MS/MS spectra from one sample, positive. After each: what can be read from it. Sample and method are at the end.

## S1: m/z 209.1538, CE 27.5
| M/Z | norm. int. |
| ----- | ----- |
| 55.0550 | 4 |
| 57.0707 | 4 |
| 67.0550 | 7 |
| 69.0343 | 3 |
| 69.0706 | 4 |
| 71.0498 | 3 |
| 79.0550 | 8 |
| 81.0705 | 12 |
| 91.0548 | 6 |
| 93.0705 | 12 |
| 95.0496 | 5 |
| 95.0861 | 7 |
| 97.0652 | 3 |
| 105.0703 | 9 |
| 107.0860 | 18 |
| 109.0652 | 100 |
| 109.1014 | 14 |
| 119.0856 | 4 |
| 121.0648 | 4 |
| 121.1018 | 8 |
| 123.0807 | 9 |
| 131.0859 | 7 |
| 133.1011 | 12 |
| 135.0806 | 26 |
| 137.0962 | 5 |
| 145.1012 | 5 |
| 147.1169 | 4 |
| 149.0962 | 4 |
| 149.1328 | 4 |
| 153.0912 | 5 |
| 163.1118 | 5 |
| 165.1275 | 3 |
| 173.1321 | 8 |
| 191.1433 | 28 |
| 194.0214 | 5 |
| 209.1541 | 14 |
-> The ion is C13H21O2+. (p = 1.00).
Fragment ions: m/z 57.0707 C4H9+; m/z 67.0550 C5H7+; m/z 69.0706 C5H9+; m/z 79.0550 C6H7+; m/z 81.0705 C6H9+; m/z 91.0548 C7H7+; m/z 93.0705 C7H9+; m/z 95.0496 C6H7O+; m/z 95.0861 C7H11+; m/z 105.0703 C8H9+; m/z 107.0860 C8H11+; m/z 109.0652 C7H9O+; m/z 109.1014 C8H13+; m/z 121.0648 C8H9O+ (loss of C5H12O); m/z 121.1018 C9H13+ (loss of C4H8O2); m/z 123.0807 C8H11O+ (loss of C5H10O); m/z 131.0859 C10H11+ (loss of C3H10O2); m/z 133.1011 C10H13+ (loss of C3H8O2); m/z 135.0806 C9H11O+ (loss of C4H10O); m/z 137.0962 C9H13O+ (loss of C4H8O); m/z 145.1012 C11H13+ (loss of C2H8O2); m/z 147.1169 C11H15+ (loss of C2H6O2); m/z 149.0962 C10H13O+ (loss of C3H8O); m/z 149.1328 C11H17+ (loss of C2H4O2); m/z 153.0912 C9H13O2+ (loss of C4H8); m/z 163.1118 C11H15O+ (loss of C2H6O); m/z 173.1321 C13H17+ (loss of 2 H2O); m/z 191.1433 C13H19O+ (loss of H2O); m/z 209.1541 C13H21O2+ precursor

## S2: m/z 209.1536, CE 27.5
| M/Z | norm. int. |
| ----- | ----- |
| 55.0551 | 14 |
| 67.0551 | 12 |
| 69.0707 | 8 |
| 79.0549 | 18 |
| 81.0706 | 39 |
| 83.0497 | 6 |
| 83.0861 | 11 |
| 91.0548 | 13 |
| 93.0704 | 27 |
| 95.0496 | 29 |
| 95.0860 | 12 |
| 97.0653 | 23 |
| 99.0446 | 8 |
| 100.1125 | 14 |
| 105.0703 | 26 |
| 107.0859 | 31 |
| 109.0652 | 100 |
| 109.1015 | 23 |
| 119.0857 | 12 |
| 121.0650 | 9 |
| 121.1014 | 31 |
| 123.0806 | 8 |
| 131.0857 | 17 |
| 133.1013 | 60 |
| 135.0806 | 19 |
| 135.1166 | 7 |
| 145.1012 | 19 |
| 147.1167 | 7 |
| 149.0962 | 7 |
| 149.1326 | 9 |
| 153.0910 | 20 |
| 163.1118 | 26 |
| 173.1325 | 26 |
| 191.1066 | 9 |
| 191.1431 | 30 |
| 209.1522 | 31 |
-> The ion is C13H21O2+. (p = 1.00).
Fragment ions: m/z 55.0551 C4H7+; m/z 67.0551 C5H7+; m/z 69.0707 C5H9+; m/z 79.0549 C6H7+; m/z 81.0706 C6H9+; m/z 83.0497 C5H7O+; m/z 83.0861 C6H11+; m/z 91.0548 C7H7+; m/z 93.0704 C7H9+; m/z 95.0496 C6H7O+; m/z 95.0860 C7H11+; m/z 97.0653 C6H9O+; m/z 99.0446 C5H7O2+; m/z 105.0703 C8H9+; m/z 107.0859 C8H11+; m/z 109.0652 C7H9O+; m/z 109.1015 C8H13+; m/z 119.0857 C9H11+ (loss of C4H10O2); m/z 121.0650 C8H9O+ (loss of C5H12O); m/z 121.1014 C9H13+ (loss of C4H8O2); m/z 123.0806 C8H11O+ (loss of C5H10O); m/z 131.0857 C10H11+ (loss of C3H10O2); m/z 133.1013 C10H13+ (loss of C3H8O2); m/z 135.0806 C9H11O+ (loss of C4H10O); m/z 135.1166 C10H15+ (loss of C3H6O2); m/z 145.1012 C11H13+ (loss of C2H8O2); m/z 147.1167 C11H15+ (loss of C2H6O2); m/z 149.0962 C10H13O+ (loss of C3H8O); m/z 149.1326 C11H17+ (loss of C2H4O2); m/z 153.0910 C9H13O2+ (loss of C4H8); m/z 163.1118 C11H15O+ (loss of C2H6O); m/z 173.1325 C13H17+ (loss of 2 H2O); m/z 191.1431 C13H19O+ (loss of H2O); m/z 209.1522 C13H21O2+ precursor

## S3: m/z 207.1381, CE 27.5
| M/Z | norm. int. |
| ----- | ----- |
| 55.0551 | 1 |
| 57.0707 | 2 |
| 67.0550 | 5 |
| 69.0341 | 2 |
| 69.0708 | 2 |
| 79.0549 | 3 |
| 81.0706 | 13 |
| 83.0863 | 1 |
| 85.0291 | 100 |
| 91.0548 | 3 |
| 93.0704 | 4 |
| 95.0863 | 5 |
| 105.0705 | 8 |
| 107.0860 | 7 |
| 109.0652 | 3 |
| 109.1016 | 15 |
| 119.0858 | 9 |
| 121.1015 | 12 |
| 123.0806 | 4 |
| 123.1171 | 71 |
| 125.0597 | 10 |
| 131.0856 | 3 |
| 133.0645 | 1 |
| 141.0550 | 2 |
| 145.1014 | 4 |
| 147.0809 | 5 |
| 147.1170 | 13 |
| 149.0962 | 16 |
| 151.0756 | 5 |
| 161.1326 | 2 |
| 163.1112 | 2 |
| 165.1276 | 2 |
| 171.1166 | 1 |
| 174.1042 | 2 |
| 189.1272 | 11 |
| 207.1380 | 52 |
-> The ion is C13H19O2+. (p = 0.99).
Fragment ions: m/z 67.0550 C5H7+; m/z 81.0706 C6H9+; m/z 85.0291 C4H5O2+; m/z 95.0863 C7H11+; m/z 105.0705 C8H9+; m/z 107.0860 C8H11+; m/z 109.1016 C8H13+ (loss of C5H6O2); m/z 119.0858 C9H11+ (loss of C4H8O2); m/z 121.1015 C9H13+ (loss of C4H6O2); m/z 123.1171 C9H15+ (loss of C4H4O2); m/z 125.0597 C7H9O2+ (loss of C6H10); m/z 145.1014 C11H13+ (loss of C2H6O2); m/z 147.0809 C10H11O+ (loss of C3H8O); m/z 147.1170 C11H15+ (loss of C2H4O2); m/z 149.0962 C10H13O+ (loss of C3H6O); m/z 151.0756 C9H11O2+ (loss of C4H8); m/z 189.1272 C13H17O+ (loss of H2O); m/z 207.1380 C13H19O2+ precursor

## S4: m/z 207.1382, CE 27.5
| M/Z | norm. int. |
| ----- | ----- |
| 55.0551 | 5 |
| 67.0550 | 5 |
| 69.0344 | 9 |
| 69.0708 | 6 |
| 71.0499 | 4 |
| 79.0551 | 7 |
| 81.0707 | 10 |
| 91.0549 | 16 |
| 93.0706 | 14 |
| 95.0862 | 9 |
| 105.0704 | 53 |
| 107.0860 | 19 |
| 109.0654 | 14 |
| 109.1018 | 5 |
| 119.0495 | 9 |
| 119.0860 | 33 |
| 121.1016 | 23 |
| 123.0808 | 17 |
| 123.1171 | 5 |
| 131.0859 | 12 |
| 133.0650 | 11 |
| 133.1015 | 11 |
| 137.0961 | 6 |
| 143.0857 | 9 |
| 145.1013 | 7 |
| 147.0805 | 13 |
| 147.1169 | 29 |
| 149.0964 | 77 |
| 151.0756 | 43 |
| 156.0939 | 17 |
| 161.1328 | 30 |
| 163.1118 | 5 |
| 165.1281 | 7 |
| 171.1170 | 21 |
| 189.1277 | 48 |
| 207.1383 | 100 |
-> The ion is C13H19O2+. (p = 1.00).
Fragment ions: m/z 55.0551 C4H7+; m/z 67.0550 C5H7+; m/z 69.0344 C4H5O+; m/z 69.0708 C5H9+; m/z 71.0499 C4H7O+; m/z 79.0551 C6H7+; m/z 81.0707 C6H9+; m/z 91.0549 C7H7+; m/z 93.0706 C7H9+; m/z 95.0862 C7H11+; m/z 105.0704 C8H9+; m/z 107.0860 C8H11+; m/z 109.0654 C7H9O+ (loss of C6H10O); m/z 109.1018 C8H13+ (loss of C5H6O2); m/z 119.0495 C8H7O+ (loss of C5H12O); m/z 119.0860 C9H11+ (loss of C4H8O2); m/z 121.1016 C9H13+ (loss of C4H6O2); m/z 123.0808 C8H11O+ (loss of C5H8O); m/z 123.1171 C9H15+ (loss of C4H4O2); m/z 131.0859 C10H11+ (loss of C3H8O2); m/z 133.0650 C9H9O+ (loss of C4H10O); m/z 133.1015 C10H13+ (loss of C3H6O2); m/z 137.0961 C9H13O+ (loss of C4H6O); m/z 143.0857 C11H11+ (loss of C2H8O2); m/z 145.1013 C11H13+ (loss of C2H6O2); m/z 147.0805 C10H11O+ (loss of C3H8O); m/z 147.1169 C11H15+ (loss of C2H4O2); m/z 149.0964 C10H13O+ (loss of C3H6O); m/z 151.0756 C9H11O2+ (loss of C4H8); m/z 156.0939 C12H12+•; m/z 161.1328 C12H17+ (loss of CH2O2); m/z 163.1118 C11H15O+ (loss of C2H4O); m/z 165.1281 C11H17O+ (loss of C2H2O); m/z 171.1170 C13H15+ (loss of 2 H2O); m/z 189.1277 C13H17O+ (loss of H2O); m/z 207.1383 C13H19O2+ precursor

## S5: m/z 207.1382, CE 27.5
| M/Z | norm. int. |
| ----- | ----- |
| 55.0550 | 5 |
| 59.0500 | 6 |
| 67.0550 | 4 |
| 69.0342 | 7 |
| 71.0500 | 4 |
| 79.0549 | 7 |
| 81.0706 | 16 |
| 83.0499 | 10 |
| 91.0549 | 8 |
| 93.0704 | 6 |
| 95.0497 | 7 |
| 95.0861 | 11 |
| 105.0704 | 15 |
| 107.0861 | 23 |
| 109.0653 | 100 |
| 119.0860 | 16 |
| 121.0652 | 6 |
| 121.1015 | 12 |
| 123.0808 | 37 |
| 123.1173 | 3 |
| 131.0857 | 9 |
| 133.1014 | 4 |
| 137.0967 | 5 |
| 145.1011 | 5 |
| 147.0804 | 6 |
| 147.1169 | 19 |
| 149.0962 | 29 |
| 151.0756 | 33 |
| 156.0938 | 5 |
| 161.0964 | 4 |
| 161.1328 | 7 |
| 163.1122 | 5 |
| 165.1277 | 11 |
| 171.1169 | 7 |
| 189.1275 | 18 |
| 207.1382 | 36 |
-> Ion C13H19O2+, likely [M+H]+ of C13H18O2; structure open. (p = 0.75).
Structure candidates for C13H18O2 [M+H]+, most likely first: 0.09 CC1=CCC2(O1)C(C)=CC(=O)CC2(C)C; 0.05 3,5,5-trimethyl-4-[(E)-3-oxobut-1-enyl]cyclohex-2-en-1-one, CC(=O)C=CC1C(C)=CC(=O)CC1(C)C; 0.86 none of these
Fragment ions: m/z 55.0550 C4H7+; m/z 59.0500 C3H7O+; m/z 67.0550 C5H7+; m/z 69.0342 C4H5O+; m/z 79.0549 C6H7+; m/z 81.0706 C6H9+; m/z 83.0499 C5H7O+; m/z 91.0549 C7H7+; m/z 93.0704 C7H9+; m/z 95.0497 C6H7O+; m/z 95.0861 C7H11+; m/z 105.0704 C8H9+; m/z 107.0861 C8H11+; m/z 109.0653 C7H9O+ (loss of C6H10O); m/z 119.0860 C9H11+ (loss of C4H8O2); m/z 121.0652 C8H9O+ (loss of C5H10O); m/z 121.1015 C9H13+ (loss of C4H6O2); m/z 123.0808 C8H11O+ (loss of C5H8O); m/z 131.0857 C10H11+ (loss of C3H8O2); m/z 137.0967 C9H13O+ (loss of C4H6O); m/z 145.1011 C11H13+ (loss of C2H6O2); m/z 147.0804 C10H11O+ (loss of C3H8O); m/z 147.1169 C11H15+ (loss of C2H4O2); m/z 149.0962 C10H13O+ (loss of C3H6O); m/z 151.0756 C9H11O2+ (loss of C4H8); m/z 161.0964 C11H13O+ (loss of C2H6O); m/z 161.1328 C12H17+ (loss of CH2O2); m/z 163.1122 C11H15O+ (loss of C2H4O); m/z 165.1277 C11H17O+ (loss of C2H2O); m/z 171.1169 C13H15+ (loss of 2 H2O); m/z 189.1275 C13H17O+ (loss of H2O); m/z 207.1382 C13H19O2+ precursor

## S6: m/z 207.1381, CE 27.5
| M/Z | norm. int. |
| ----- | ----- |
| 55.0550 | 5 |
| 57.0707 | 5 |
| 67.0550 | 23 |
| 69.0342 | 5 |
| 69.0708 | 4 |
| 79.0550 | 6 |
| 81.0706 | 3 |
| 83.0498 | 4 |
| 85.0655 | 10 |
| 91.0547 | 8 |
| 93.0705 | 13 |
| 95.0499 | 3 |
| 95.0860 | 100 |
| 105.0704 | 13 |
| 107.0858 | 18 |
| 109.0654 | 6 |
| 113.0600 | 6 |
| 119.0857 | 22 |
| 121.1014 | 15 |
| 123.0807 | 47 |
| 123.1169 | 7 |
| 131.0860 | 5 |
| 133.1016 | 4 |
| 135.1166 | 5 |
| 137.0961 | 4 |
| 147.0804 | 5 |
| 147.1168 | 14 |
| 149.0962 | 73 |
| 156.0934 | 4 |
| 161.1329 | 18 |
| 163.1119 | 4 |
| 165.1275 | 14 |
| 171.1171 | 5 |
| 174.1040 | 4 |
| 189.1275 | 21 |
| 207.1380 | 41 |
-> The ion is C13H19O2+. (p = 1.00).
Structure candidates for C13H18O2 [M+H]+, most likely first: 0.08 4-Oxo-b-ionone, CC(=O)C=CC1=C(C)C(=O)CCC1(C)C; 0.05 3,5,5-trimethyl-4-[(E)-3-oxobut-1-enyl]cyclohex-2-en-1-one, CC(=O)C=CC1C(C)=CC(=O)CC1(C)C; 0.87 none of these
Fragment ions: m/z 55.0550 C4H7+; m/z 57.0707 C4H9+; m/z 67.0550 C5H7+; m/z 69.0342 C4H5O+; m/z 79.0550 C6H7+; m/z 85.0655 C5H9O+; m/z 91.0547 C7H7+; m/z 93.0705 C7H9+; m/z 95.0860 C7H11+; m/z 105.0704 C8H9+; m/z 107.0858 C8H11+; m/z 109.0654 C7H9O+ (loss of C6H10O); m/z 113.0600 C6H9O2+ (loss of C7H10); m/z 119.0857 C9H11+ (loss of C4H8O2); m/z 121.1014 C9H13+ (loss of C4H6O2); m/z 123.0807 C8H11O+ (loss of C5H8O); m/z 123.1169 C9H15+ (loss of C4H4O2); m/z 131.0860 C10H11+ (loss of C3H8O2); m/z 133.1016 C10H13+ (loss of C3H6O2); m/z 135.1166 C10H15+ (loss of C3H4O2); m/z 147.0804 C10H11O+ (loss of C3H8O); m/z 147.1168 C11H15+ (loss of C2H4O2); m/z 149.0962 C10H13O+ (loss of C3H6O); m/z 161.1329 C12H17+ (loss of CH2O2); m/z 165.1275 C11H17O+ (loss of C2H2O); m/z 171.1171 C13H15+ (loss of 2 H2O); m/z 189.1275 C13H17O+ (loss of H2O); m/z 207.1380 C13H19O2+ precursor

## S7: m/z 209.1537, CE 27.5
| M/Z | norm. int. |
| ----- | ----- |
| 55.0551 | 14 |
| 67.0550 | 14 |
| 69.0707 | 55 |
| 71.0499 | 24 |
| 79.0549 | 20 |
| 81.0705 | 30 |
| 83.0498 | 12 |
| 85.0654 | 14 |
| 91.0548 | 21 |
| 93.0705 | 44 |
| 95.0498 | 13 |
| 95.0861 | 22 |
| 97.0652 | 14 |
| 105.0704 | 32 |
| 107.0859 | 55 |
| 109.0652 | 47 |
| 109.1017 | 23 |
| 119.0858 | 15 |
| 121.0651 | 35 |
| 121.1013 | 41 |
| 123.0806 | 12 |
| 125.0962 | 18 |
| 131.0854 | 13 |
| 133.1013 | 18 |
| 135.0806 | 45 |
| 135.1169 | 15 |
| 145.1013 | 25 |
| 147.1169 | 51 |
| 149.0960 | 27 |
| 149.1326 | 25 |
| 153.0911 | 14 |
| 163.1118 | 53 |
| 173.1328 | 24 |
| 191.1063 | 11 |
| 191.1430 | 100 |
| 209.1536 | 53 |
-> The ion is C13H21O2+. (p = 1.00).
Structure candidates for C13H20O2 [M+H]+, most likely first: 0.11 CC(=O)C=CC12OC1(C)CCCC2(C)C; 0.03 3,3,5-trimethyl-4-[(E)-3-oxobut-1-enyl]cyclohexan-1-one, CC(=O)C=CC1C(C)CC(=O)CC1(C)C; 0.86 none of these
Fragment ions: m/z 55.0551 C4H7+; m/z 67.0550 C5H7+; m/z 69.0707 C5H9+; m/z 71.0499 C4H7O+; m/z 79.0549 C6H7+; m/z 81.0705 C6H9+; m/z 83.0498 C5H7O+; m/z 85.0654 C5H9O+; m/z 91.0548 C7H7+; m/z 93.0705 C7H9+; m/z 95.0498 C6H7O+; m/z 95.0861 C7H11+; m/z 97.0652 C6H9O+; m/z 105.0704 C8H9+; m/z 107.0859 C8H11+; m/z 109.0652 C7H9O+; m/z 109.1017 C8H13+; m/z 119.0858 C9H11+ (loss of C4H10O2); m/z 121.0651 C8H9O+ (loss of C5H12O); m/z 121.1013 C9H13+ (loss of C4H8O2); m/z 123.0806 C8H11O+ (loss of C5H10O); m/z 125.0962 C8H13O+ (loss of C5H8O); m/z 131.0854 C10H11+ (loss of C3H10O2); m/z 133.1013 C10H13+ (loss of C3H8O2); m/z 135.0806 C9H11O+ (loss of C4H10O); m/z 135.1169 C10H15+ (loss of C3H6O2); m/z 145.1013 C11H13+ (loss of C2H8O2); m/z 147.1169 C11H15+ (loss of C2H6O2); m/z 149.0960 C10H13O+ (loss of C3H8O); m/z 149.1326 C11H17+ (loss of C2H4O2); m/z 153.0911 C9H13O2+ (loss of C4H8); m/z 163.1118 C11H15O+ (loss of C2H6O); m/z 173.1328 C13H17+ (loss of 2 H2O); m/z 191.1430 C13H19O+ (loss of H2O); m/z 209.1536 C13H21O2+ precursor

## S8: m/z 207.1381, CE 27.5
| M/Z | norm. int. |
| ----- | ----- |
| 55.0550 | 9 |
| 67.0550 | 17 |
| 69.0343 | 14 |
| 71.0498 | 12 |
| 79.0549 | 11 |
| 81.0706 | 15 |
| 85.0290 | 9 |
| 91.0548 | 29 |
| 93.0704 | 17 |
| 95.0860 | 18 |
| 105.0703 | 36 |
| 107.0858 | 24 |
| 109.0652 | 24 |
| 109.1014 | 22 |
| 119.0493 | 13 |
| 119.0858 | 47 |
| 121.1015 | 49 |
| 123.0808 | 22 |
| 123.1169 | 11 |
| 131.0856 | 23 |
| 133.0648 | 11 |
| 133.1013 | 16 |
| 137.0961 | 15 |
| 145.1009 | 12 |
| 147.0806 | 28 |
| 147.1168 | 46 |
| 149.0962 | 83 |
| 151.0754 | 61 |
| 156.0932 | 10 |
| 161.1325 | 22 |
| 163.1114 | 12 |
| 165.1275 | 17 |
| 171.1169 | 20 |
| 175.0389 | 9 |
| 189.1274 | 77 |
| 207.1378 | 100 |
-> The ion is C13H19O2+. (p = 1.00).
Fragment ions: m/z 55.0550 C4H7+; m/z 67.0550 C5H7+; m/z 69.0343 C4H5O+; m/z 71.0498 C4H7O+; m/z 79.0549 C6H7+; m/z 81.0706 C6H9+; m/z 85.0290 C4H5O2+; m/z 91.0548 C7H7+; m/z 93.0704 C7H9+; m/z 95.0860 C7H11+; m/z 105.0703 C8H9+; m/z 107.0858 C8H11+; m/z 109.0652 C7H9O+ (loss of C6H10O); m/z 109.1014 C8H13+ (loss of C5H6O2); m/z 119.0493 C8H7O+ (loss of C5H12O); m/z 119.0858 C9H11+ (loss of C4H8O2); m/z 121.1015 C9H13+ (loss of C4H6O2); m/z 123.0808 C8H11O+ (loss of C5H8O); m/z 123.1169 C9H15+ (loss of C4H4O2); m/z 131.0856 C10H11+ (loss of C3H8O2); m/z 133.0648 C9H9O+ (loss of C4H10O); m/z 133.1013 C10H13+ (loss of C3H6O2); m/z 137.0961 C9H13O+ (loss of C4H6O); m/z 145.1009 C11H13+ (loss of C2H6O2); m/z 147.0806 C10H11O+ (loss of C3H8O); m/z 147.1168 C11H15+ (loss of C2H4O2); m/z 149.0962 C10H13O+ (loss of C3H6O); m/z 151.0754 C9H11O2+ (loss of C4H8); m/z 156.0932 C12H12+•; m/z 161.1325 C12H17+ (loss of CH2O2); m/z 163.1114 C11H15O+ (loss of C2H4O); m/z 165.1275 C11H17O+ (loss of C2H2O); m/z 171.1169 C13H15+ (loss of 2 H2O); m/z 189.1274 C13H17O+ (loss of H2O); m/z 207.1378 C13H19O2+ precursor

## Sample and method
Species named by the depositors: Bergenia purpurascens
Mass spectrometer: Q Exactive
Title: Reference metabolome of Bergenia purpurascens, several tissues, redundant spectra removed
